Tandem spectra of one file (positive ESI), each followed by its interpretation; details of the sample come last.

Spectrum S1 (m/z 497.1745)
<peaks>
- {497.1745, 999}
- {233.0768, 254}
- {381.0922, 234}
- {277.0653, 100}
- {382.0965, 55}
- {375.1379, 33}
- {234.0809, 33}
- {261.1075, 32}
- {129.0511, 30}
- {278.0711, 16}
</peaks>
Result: Ion C25H30NaO9+, likely [M+Na]+ of C25H30O9; structure open. (p = 0.91). Observed at 340 s.
Peak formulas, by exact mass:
  m/z 497.1745 C25H30NaO9+ precursor
  m/z 381.0922 C19H18NaO7+
  m/z 375.1379 C18H24NaO7+
  m/z 277.0653 C12H14NaO6+
  m/z 261.1075 C13H18NaO4+
  m/z 233.0768 C11H14NaO4+
  m/z 129.0511 C4H10NaO3+

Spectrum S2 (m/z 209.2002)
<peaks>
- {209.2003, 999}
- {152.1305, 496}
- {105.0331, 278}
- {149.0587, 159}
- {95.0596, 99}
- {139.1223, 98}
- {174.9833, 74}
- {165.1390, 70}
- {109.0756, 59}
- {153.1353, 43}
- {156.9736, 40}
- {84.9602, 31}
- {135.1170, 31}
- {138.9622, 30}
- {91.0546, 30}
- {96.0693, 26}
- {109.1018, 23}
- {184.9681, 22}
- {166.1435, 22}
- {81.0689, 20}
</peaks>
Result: Ion C13H25N2+, likely [M+H]+ of C13H24N2; structure open. (p = 0.96). Observed at 262 s.
Peak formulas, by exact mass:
  m/z 209.2003 C13H25N2+ precursor
  m/z 165.1390 C10H17N2+ (C3H8 lost)
  m/z 139.1223 C8H15N2+ (C5H10 lost)
  m/z 135.1170 C10H15+ (C3H10N2 lost)
  m/z 109.1018 C8H13+
  m/z 109.0756 C6H9N2+
  m/z 95.0596 C5H7N2+
  m/z 91.0546 C7H7+
  m/z 81.0689 C6H9+
Candidates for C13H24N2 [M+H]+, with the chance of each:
  2,5-dipentyl-1H-imidazole, CCCCCc1cnc(CCCCC)[nH]1 (24%)
  3,5-dipentyl-1H-pyrazole, CCCCCc1cc(CCCCC)[nH]n1 (9%)
  4,5-dipentyl-1H-imidazole, CCCCCc1nc[nH]c1CCCCC (8%)
  not listed (59%)

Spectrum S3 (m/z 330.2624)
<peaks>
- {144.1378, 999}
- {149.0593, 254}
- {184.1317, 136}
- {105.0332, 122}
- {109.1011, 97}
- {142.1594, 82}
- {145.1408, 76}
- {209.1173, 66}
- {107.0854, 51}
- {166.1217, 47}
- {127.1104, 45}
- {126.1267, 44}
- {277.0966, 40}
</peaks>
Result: Best ion formula, uncertain: C18H36NO4+. (p = 0.50). Observed at 263 s.
Peak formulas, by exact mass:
  m/z 184.1317 C10H18NO2+
  m/z 166.1217 C10H16NO+
  m/z 149.0593 C9H9O2+
  m/z 144.1378 C8H18NO+
  m/z 142.1594 C9H20N+
  m/z 127.1104 C8H15O+
  m/z 126.1267 C8H16N+
  m/z 109.1011 C8H13+
  m/z 107.0854 C8H11+
  m/z 105.0332 C7H5O+

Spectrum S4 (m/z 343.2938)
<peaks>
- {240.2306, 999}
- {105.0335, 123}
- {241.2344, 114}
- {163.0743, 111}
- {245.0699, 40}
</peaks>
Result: Composition C19H39N2O3+; not identified further. (p = 1.00). Observed at 311 s.
Peak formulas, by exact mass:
  m/z 240.2306 C15H30NO+
  m/z 163.0743 C10H11O2+
  m/z 105.0335 C7H5O+

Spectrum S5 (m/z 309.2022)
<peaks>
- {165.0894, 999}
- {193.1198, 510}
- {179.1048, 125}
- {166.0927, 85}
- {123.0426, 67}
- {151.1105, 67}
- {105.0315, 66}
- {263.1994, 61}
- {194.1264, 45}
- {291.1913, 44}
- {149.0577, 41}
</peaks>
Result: Ion C18H29O4+, likely [M+H]+ of C18H28O4; structure open. (p = 0.96). Observed at 385 s.
Peak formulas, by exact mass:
  m/z 263.1994 C17H27O2+ (CH2O2 lost)
  m/z 179.1048 C11H15O2+
  m/z 165.0894 C10H13O2+
  m/z 151.1105 C10H15O+
  m/z 123.0426 C7H7O2+

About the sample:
Species: Homo sapiens
MS platform: impact
Study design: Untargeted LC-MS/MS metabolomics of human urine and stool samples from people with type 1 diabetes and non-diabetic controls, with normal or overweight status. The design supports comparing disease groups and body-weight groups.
Sample: method: C18 RP-UHPLC, positive mode, Bruker Maxis Impact; material: Stool
Dataset: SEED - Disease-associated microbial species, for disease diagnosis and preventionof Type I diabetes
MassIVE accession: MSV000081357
